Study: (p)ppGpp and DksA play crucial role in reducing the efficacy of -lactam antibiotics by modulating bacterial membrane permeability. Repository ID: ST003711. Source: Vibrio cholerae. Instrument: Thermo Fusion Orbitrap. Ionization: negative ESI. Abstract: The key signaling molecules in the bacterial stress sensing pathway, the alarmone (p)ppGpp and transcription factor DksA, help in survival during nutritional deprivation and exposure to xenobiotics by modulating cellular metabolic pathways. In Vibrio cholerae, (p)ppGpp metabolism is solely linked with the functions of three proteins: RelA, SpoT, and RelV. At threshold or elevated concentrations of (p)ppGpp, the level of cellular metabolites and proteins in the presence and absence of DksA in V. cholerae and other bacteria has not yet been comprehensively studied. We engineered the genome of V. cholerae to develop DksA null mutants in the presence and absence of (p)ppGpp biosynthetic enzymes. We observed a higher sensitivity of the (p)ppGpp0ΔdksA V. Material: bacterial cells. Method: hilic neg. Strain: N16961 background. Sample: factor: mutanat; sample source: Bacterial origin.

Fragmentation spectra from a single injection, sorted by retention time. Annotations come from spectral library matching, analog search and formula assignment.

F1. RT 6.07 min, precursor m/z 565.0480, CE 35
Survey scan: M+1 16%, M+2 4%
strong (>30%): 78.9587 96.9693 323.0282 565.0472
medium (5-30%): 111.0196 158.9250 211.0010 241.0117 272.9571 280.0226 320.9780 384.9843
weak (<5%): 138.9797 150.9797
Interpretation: C15H24N2O17P2, seen as [M-H]-. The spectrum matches Uridine diphosphate glucose, O=c1nc(O)ccn1C1OC(COP(=O)(O)OP(=O)(O)OC2OC(CO)C(O)C(O)C2O)C(O)C1O (MSI level 2). Stereochemistry is not determined. Belongs to Nucleosides, nucleotides, and analogues / Pyrimidine nucleotides.
Peak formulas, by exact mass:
- 78.9587 O3P-
- 96.9693 H2O4P-
- 111.0196 C4H3N2O2-
- 138.9797 C2H4O5P-
- 150.9797 C3H4O5P-
- 211.0010 C5H8O7P-
- 241.0117 C6H10O8P-
- 280.0226 C8H11NO8P-
- 320.9780 C6H11O11P2-
- 565.0472 C15H23N2O17P2- (precursor)

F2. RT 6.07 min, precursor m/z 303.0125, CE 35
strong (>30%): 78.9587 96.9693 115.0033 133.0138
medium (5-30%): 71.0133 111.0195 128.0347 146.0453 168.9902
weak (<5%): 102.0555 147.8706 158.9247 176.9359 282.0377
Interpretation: Composition C7H12O11P-; not identified further.
Peak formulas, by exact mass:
- 71.0133 C3H3O2-
- 78.9587 O3P-
- 96.9693 H2O4P-
- 115.0033 C4H3O4-
- 133.0138 C4H5O5-
- 168.9902 C3H6O6P-

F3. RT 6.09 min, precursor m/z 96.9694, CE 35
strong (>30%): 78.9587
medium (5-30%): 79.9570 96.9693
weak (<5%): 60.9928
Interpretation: Composition H2O4P-; not identified further. Possibly formed in the source.
Peak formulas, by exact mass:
- 78.9587 O3P- (H2O lost)
- 96.9693 H2O4P- (precursor)

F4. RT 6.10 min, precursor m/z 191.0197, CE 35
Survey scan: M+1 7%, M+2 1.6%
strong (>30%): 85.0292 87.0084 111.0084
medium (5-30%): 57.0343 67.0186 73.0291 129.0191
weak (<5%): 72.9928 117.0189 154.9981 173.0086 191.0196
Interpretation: Citric acid, C6H8O7, [M-H]-, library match (level 2). SMILES O=C(O)CC(O)(CC(=O)O)C(=O)O. Class: Carboxylic acids and derivatives.
Peak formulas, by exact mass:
- 57.0343 C3H5O-
- 67.0186 C4H3O-
- 85.0292 C4H5O2-
- 87.0084 C3H3O3-
- 111.0084 C5H3O3- (CH4O4 lost)
- 129.0191 C5H5O4- (CH2O3 lost)
- 173.0086 C6H5O6- (H2O lost)
- 191.0196 C6H7O7- (precursor)

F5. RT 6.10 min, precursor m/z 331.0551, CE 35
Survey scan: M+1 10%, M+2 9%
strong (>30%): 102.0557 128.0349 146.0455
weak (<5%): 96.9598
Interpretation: Composition C8H16N2O10P-; not identified further. Another ion of the same compound would help confirm this.
Peak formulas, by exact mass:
- 102.0557 C4H8NO2-
- 128.0349 C5H6NO3-
- 146.0455 C5H8NO4-

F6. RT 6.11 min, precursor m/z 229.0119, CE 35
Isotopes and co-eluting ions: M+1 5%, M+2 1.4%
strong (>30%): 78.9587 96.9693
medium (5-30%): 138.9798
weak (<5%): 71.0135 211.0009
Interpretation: Composition C5H10O8P-; not identified further.
Peak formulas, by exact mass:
- 78.9587 O3P-
- 96.9693 H2O4P-
- 138.9798 C2H4O5P- (C3H6O3 lost)

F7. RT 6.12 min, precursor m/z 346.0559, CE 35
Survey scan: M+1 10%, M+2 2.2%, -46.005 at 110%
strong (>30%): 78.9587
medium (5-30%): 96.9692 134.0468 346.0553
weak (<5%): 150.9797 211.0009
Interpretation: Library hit: adenosine 5'-monophosphate; C10H14N5O7P; [M-H]-; Nc1ncnc2c1ncn2C1OC(COP(=O)(O)O)C(O)C1O. The spectrum does not separate it from 3'-AMP (Nc1ncnc2c1ncn2C1OC(CO)C(OP(=O)(O)O)C1O).
Peak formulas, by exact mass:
- 78.9587 O3P-
- 96.9692 H2O4P-
- 134.0468 C5H4N5-
- 150.9797 C3H4O5P-
- 211.0009 C5H8O7P-
- 346.0553 C10H13N5O7P- (precursor)

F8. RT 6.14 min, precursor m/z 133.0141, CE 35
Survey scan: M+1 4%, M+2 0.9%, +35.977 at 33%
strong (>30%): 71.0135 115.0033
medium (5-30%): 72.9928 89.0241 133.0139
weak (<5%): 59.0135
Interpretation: Composition C4H5O5-; not identified further. Likely class: Hydroxy acids and derivatives.
Peak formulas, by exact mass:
- 71.0135 C3H3O2- (CH2O3 lost)
- 72.9928 C2HO3- (C2H4O2 lost)
- 89.0241 C3H5O3- (CO2 lost)
- 115.0033 C4H3O4- (H2O lost)
- 133.0139 C4H5O5- (precursor)

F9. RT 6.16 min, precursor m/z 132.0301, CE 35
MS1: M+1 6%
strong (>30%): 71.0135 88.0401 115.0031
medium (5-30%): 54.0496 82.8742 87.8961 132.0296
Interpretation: Best structure, with high confidence: Aspartic acid, NC(CC(=O)O)C(=O)O (C4H7NO4, [M-H]-). Likely class: Carboxylic acids and derivatives.
Ranked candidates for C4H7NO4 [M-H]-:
- Aspartic acid, NC(CC(=O)O)C(=O)O 96%
- something else 4%
Peak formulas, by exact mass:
- 71.0135 C3H3O2- (CH3NO2 lost)
- 88.0401 C3H6NO2- (CO2 lost)
- 115.0031 C4H3O4- (NH3 lost)
- 132.0296 C4H6NO4- (precursor)

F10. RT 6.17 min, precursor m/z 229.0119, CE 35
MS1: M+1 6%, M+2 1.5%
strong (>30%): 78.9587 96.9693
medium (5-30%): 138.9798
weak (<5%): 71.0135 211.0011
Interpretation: Composition C5H10O8P-; not identified further.
Peak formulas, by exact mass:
- 78.9587 O3P-
- 96.9693 H2O4P-
- 138.9798 C2H4O5P- (C3H6O3 lost)

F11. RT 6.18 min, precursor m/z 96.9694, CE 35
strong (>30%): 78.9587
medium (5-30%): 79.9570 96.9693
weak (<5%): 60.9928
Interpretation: Composition H2O4P-; not identified further. Possibly formed in the source.
Peak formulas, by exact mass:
- 78.9587 O3P- (H2O lost)
- 96.9693 H2O4P- (precursor)

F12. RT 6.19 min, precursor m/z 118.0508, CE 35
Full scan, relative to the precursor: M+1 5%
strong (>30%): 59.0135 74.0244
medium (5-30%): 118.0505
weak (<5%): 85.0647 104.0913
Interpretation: C4H8NO3-; most likely C4H9NO3 as [M-H]-. No structure assigned.
Ranked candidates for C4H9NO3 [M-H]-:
- .gamma.-Amino-.beta.-hydroxybutyric acid, NCC(O)CC(=O)O 26%
- threonine, CC(O)C(N)C(=O)O 5%
- 4-amino-3,3-dihydroxybutan-2-one, CC(=O)C(O)(O)CN 3%
- something else 66%
Peak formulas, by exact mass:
- 59.0135 C2H3O2- (C2H5NO lost)
- 74.0244 C2H4NO2- (C2H4O lost)
- 118.0505 C4H8NO3- (precursor)

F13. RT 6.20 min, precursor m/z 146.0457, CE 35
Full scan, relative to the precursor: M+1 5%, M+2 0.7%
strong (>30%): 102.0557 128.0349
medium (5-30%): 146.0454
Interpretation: Composition C5H8NO4-; not identified further.
Peak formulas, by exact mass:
- 102.0557 C4H8NO2- (CO2 lost)
- 128.0349 C5H6NO3- (H2O lost)
- 146.0454 C5H8NO4- (precursor)

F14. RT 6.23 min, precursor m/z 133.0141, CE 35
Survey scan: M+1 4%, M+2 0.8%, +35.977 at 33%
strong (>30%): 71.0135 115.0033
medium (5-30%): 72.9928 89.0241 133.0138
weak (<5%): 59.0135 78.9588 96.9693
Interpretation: Composition C4H5O5-; not identified further. Likely class: Hydroxy acids and derivatives.
Peak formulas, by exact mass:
- 71.0135 C3H3O2- (CH2O3 lost)
- 72.9928 C2HO3- (C2H4O2 lost)
- 89.0241 C3H5O3- (CO2 lost)
- 115.0033 C4H3O4- (H2O lost)
- 133.0138 C4H5O5- (precursor)

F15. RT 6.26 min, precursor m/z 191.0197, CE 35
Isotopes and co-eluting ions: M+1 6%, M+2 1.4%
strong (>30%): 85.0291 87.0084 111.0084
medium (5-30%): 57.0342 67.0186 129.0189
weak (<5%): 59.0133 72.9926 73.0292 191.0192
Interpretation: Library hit: Citric acid; C6H8O7; [M-H]-; O=C(O)CC(O)(CC(=O)O)C(=O)O.
Peak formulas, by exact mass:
- 57.0342 C3H5O-
- 59.0133 C2H3O2- acetate or sugar cross-ring ion
- 67.0186 C4H3O-
- 85.0291 C4H5O2-
- 87.0084 C3H3O3-
- 111.0084 C5H3O3- (CH4O4 lost)
- 129.0189 C5H5O4- (CH2O3 lost)
- 191.0192 C6H7O7- (precursor)

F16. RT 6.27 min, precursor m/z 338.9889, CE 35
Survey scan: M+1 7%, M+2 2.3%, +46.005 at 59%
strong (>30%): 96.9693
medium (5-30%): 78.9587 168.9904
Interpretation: Composition C6H13O12P2-; not identified further.
Ranked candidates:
- 1,6-di-O-phosphono-fructose, O=C(COP(=O)(O)O)C(O)C(O)C(O)COP(=O)(O)O as [M-H]- 30%
- Dihydroxyacetone phosphate, O=C(CO)COP(=O)(O)O as [2M-H]- 20%
- Fosfructose, O=P(O)(O)OCC1OC(O)(COP(=O)(O)O)C(O)C1O as [M-H]- 15%
- something else 35%
Peak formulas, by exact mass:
- 78.9587 O3P-
- 96.9693 H2O4P-
- 168.9904 C3H6O6P-

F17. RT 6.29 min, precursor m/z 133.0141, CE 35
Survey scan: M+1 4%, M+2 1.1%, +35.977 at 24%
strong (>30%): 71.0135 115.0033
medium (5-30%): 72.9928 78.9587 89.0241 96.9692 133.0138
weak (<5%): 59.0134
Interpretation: Composition C4H5O5-; not identified further.
Peak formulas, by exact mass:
- 71.0135 C3H3O2- (CH2O3 lost)
- 72.9928 C2HO3- (C2H4O2 lost)
- 89.0241 C3H5O3- (CO2 lost)
- 115.0033 C4H3O4- (H2O lost)
- 133.0138 C4H5O5- (precursor)

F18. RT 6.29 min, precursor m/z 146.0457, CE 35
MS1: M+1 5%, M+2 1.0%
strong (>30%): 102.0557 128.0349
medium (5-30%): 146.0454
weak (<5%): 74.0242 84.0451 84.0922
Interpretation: Composition C5H8NO4-; not identified further.
Peak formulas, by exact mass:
- 102.0557 C4H8NO2- (CO2 lost)
- 128.0349 C5H6NO3- (H2O lost)
- 146.0454 C5H8NO4- (precursor)

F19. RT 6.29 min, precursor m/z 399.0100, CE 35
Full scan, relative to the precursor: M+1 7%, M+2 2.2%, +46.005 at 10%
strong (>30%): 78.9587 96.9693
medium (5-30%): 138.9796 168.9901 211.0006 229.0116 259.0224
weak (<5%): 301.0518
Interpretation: C8H17O14P2-; most likely C8H18O14P2 as [M-H]-. No structure assigned. Likely class: Organooxygen compounds.
Ranked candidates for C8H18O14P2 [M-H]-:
- O=C(C(O)C(O)COP(=O)(O)O)C(O)C(O)C(O)COP(=O)(O)O (in silico) 19%
- O=P(O)(O)OCC(O)C(O)C1OC(OP(=O)(O)O)C(O)C(O)C1O 4%
- something else 77%
Peak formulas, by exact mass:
- 78.9587 O3P-
- 96.9693 H2O4P-
- 138.9796 C2H4O5P-
- 168.9901 C3H6O6P-
- 211.0006 C5H8O7P-
- 229.0116 C5H10O8P-
- 259.0224 C6H12O9P-

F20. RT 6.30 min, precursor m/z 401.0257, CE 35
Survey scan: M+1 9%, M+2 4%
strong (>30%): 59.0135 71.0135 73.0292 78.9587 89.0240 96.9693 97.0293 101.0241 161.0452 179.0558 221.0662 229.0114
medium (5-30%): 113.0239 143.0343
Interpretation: Best ion formula, uncertain: C8H19O14P2-.
Peak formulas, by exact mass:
- 59.0135 C2H3O2-
- 71.0135 C3H3O2-
- 73.0292 C3H5O2-
- 78.9587 O3P-
- 89.0240 C3H5O3-
- 96.9693 H2O4P-
- 97.0293 C5H5O2-
- 101.0241 C4H5O3-
- 113.0239 C5H5O3-
- 143.0343 C6H7O4-
- 161.0452 C6H9O5-
- 179.0558 C6H11O6-
- 229.0114 C5H10O8P-
